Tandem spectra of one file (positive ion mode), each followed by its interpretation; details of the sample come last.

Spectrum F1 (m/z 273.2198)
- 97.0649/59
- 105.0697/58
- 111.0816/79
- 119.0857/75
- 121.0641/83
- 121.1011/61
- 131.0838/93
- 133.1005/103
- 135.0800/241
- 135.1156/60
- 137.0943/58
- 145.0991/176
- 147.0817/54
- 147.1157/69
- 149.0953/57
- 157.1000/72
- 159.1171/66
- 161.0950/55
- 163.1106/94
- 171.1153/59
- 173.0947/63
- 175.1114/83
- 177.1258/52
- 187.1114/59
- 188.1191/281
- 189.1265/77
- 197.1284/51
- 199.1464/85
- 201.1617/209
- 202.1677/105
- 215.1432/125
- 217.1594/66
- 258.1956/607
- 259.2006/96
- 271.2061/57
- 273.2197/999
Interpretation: Composition C19H29O+; not identified further. RT 10.5 min.
Fragment ions: 97.0649: C6H9O+ loss of C13H20 | 105.0697: C8H9+ loss of C11H20O | 119.0857: C9H11+ loss of C10H18O | 121.0641: C8H9O+ loss of C11H20 | 121.1011: C9H13+ loss of C10H16O | 131.0838: C10H11+ loss of C9H18O | 133.1005: C10H13+ loss of C9H16O | 135.0800: C9H11O+ loss of C10H18 | 135.1156: C10H15+ loss of C9H14O | 147.1157: C11H15+ loss of C8H14O | 149.0953: C10H13O+ loss of C9H16 | 157.1000: C12H13+ loss of C7H16O | 159.1171: C12H15+ loss of C7H14O | 161.0950: C11H13O+ loss of C8H16 | 163.1106: C11H15O+ loss of C8H14 | 171.1153: C13H15+ loss of C6H14O | 173.0947: C12H13O+ loss of C7H16 | 175.1114: C12H15O+ loss of C7H14 | 177.1258: C12H17O+ loss of C7H12 | 187.1114: C13H15O+ loss of C6H14 | 189.1265: C13H17O+ loss of C6H12 | 199.1464: C15H19+ loss of C4H10O | 201.1617: C15H21+ loss of C4H8O | 215.1432: C15H19O+ loss of C4H10 | 217.1594: C15H21O+ loss of C4H8 | 273.2197: C19H29O+ precursor

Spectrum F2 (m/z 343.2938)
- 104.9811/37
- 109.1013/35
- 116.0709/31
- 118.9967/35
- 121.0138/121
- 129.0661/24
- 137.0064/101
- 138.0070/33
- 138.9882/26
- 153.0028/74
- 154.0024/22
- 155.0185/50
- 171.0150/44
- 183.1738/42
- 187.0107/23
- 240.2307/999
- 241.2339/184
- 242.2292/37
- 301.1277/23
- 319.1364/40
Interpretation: Composition C19H39N2O3+; not identified further. Class: Carboxylic acids and derivatives. RT 6.9 min.
Fragment ions: 183.1738: C12H23O+ loss of C7H16N2O2 | 240.2307: C15H30NO+ loss of C4H9NO2

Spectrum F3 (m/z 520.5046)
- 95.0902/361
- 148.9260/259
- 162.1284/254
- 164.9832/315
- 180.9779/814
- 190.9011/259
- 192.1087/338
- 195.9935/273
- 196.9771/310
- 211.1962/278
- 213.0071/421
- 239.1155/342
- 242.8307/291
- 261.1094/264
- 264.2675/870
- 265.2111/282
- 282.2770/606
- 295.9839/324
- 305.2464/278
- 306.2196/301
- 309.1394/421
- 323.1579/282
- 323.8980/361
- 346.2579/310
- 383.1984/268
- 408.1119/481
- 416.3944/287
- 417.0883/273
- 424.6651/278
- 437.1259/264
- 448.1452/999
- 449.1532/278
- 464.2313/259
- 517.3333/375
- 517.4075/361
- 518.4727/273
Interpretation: ceramide; Cer 18:1;O2/16:0; C34H67NO3; [M+H-H2O]+. RT 13.8 min.
Fragment ions: 162.1284: C11H16N+ | 264.2675: C18H34N+ | 282.2770: C18H36NO+

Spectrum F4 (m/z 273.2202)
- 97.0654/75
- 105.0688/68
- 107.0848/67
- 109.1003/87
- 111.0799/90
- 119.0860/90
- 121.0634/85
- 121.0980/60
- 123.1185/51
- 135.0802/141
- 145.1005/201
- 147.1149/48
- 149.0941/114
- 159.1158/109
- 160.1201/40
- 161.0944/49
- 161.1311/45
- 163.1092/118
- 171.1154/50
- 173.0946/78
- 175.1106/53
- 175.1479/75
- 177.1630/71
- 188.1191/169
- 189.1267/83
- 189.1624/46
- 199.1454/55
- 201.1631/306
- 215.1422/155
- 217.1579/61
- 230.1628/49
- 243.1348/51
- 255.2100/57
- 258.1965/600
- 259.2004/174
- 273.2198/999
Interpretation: Best ion formula, uncertain: C19H29O+. RT 10.6 min.
Fragment ions: 97.0654: C6H9O+ loss of C13H20 | 105.0688: C8H9+ loss of C11H20O | 107.0848: C8H11+ loss of C11H18O | 109.1003: C8H13+ loss of C11H16O | 111.0799: C7H11O+ loss of C12H18 | 119.0860: C9H11+ loss of C10H18O | 121.0634: C8H9O+ loss of C11H20 | 135.0802: C9H11O+ loss of C10H18 | 145.1005: C11H13+ loss of C8H16O | 159.1158: C12H15+ loss of C7H14O | 161.0944: C11H13O+ loss of C8H16 | 161.1311: C12H17+ loss of C7H12O | 171.1154: C13H15+ loss of C6H14O | 173.0946: C12H13O+ loss of C7H16 | 175.1106: C12H15O+ loss of C7H14 | 175.1479: C13H19+ loss of C6H10O | 177.1630: C13H21+ loss of C6H8O | 189.1267: C13H17O+ loss of C6H12 | 189.1624: C14H21+ loss of C5H8O | 201.1631: C15H21+ loss of C4H8O | 215.1422: C15H19O+ loss of C4H10 | 217.1579: C15H21O+ loss of C4H8 | 255.2100: C19H27+ loss of H2O | 273.2198: C19H29O+ precursor

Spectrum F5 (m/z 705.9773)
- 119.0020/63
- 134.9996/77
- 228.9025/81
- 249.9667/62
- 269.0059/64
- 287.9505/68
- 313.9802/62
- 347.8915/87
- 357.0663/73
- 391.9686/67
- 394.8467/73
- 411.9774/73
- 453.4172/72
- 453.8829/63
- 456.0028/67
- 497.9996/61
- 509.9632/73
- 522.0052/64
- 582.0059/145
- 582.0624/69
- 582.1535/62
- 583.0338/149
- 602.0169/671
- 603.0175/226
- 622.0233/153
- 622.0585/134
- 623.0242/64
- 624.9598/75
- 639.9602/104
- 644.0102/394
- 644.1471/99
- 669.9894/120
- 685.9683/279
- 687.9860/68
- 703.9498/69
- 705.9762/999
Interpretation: C19H22FKNO20S2+ fits the precursor and fragments; [M+K]+ of C19H22FNO20S2. Structure not assigned. RT 0.6 min.
Fragment ions: 134.9996: C6H5FK+ | 347.8915: C3H3KNO14S+ | 583.0338: C18H21FKO18+ loss of CHNO2S2 | 602.0169: C17H22FKNO17S+ loss of C2O3S | 622.0233: C19H21KNO20+ loss of HFS2 | 685.9683: C19H21KNO20S2+ loss of HF | 705.9762: C19H22FKNO20S2+ precursor

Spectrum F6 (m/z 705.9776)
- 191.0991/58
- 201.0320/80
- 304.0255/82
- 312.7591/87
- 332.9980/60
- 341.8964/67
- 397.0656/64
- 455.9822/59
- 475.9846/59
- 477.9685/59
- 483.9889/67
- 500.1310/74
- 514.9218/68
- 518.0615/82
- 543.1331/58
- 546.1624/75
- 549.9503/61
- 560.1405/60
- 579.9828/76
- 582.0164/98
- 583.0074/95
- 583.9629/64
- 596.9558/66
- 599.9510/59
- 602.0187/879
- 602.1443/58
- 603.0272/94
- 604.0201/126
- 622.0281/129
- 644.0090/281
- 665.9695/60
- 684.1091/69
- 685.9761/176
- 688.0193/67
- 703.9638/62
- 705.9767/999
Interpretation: Ion C19H22FKNO20S2+; neutral C19H22FNO20S2, RDBE 9; structure open. RT 1.1 min.
Fragment ions: 583.0074: C16H20FO18S2+ loss of C3H2KNO2 | 602.0187: C17H22FKNO17S+ loss of C2O3S | 622.0281: C19H21KNO20+ loss of HFS2 | 685.9761: C19H21KNO20S2+ loss of HF | 705.9767: C19H22FKNO20S2+ precursor

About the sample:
MS platform: maXis
Run type: blank
Method: aqueous extract, maXis
Project: Human dataset
Keywords: Human, Gastrointestinal tract
Repository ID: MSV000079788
